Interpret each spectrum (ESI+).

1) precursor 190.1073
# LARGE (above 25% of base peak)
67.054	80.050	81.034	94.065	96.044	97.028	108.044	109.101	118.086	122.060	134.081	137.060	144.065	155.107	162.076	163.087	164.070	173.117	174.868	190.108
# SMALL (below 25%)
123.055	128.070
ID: The ion is C8H16NO4+. It comes off at 9.9 min.

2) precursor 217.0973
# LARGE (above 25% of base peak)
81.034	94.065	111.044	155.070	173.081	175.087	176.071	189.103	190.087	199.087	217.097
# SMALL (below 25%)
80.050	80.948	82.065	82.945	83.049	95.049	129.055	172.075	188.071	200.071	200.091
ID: The ion is C12H13N2O2+. It comes off at 9.4 min.

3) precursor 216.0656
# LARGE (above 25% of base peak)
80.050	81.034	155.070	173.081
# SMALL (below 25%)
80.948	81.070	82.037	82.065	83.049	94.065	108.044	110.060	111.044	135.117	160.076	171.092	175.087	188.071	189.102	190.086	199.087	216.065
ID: The ion is C12H10NO3+. Another ion of the same compound would help confirm this. It comes off at 9.6 min.

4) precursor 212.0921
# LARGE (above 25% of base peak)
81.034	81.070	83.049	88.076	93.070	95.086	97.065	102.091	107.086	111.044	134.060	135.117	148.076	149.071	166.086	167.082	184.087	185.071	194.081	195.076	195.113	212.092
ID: The ion is C10H14NO4+. It comes off at 9.8 min.

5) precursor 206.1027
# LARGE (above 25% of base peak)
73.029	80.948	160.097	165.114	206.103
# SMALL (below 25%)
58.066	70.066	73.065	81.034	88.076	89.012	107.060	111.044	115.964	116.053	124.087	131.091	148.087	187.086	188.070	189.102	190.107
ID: The ion is C8H16NO5+. It comes off at 8.2 min.

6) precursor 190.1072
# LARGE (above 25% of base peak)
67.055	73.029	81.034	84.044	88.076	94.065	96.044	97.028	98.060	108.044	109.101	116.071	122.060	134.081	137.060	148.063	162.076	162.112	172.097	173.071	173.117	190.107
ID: The ion is C8H16NO4+. It comes off at 9.4 min.

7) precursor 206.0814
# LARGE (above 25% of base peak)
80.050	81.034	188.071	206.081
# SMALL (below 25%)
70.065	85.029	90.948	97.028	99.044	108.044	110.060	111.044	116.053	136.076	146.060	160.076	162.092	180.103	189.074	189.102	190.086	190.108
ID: The ion is C11H12NO3+. It comes off at 8.9 min.

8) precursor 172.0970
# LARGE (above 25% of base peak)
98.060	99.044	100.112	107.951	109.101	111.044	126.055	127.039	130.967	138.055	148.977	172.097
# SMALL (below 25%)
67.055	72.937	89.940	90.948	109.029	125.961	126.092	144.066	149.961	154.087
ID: The ion is C8H14NO3+. It comes off at 9.0 min.

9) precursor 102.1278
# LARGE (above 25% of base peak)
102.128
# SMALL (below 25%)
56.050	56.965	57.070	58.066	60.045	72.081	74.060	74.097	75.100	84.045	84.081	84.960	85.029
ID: Ion C6H16N+, likely [M+H]+ of C6H15N; structure open. Class: Organonitrogen compounds. It comes off at 8.8 min.
Chance of each structure for C6H15N [M+H]+: Triethylamine, CCN(CC)CC (0.56) | other (0.44)

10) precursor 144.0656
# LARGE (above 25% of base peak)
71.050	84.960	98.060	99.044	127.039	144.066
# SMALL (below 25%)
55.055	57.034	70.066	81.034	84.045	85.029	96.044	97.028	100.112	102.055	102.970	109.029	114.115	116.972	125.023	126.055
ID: The ion is C6H10NO3+. It comes off at 9.0 min.

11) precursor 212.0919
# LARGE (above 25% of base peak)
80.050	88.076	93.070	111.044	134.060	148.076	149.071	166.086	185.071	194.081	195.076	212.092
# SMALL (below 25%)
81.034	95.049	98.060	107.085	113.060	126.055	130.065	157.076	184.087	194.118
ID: The ion is C10H14NO4+. It comes off at 9.1 min.

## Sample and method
Species: Homo sapiens
Acquired on: Q Exactive
Material: human milk
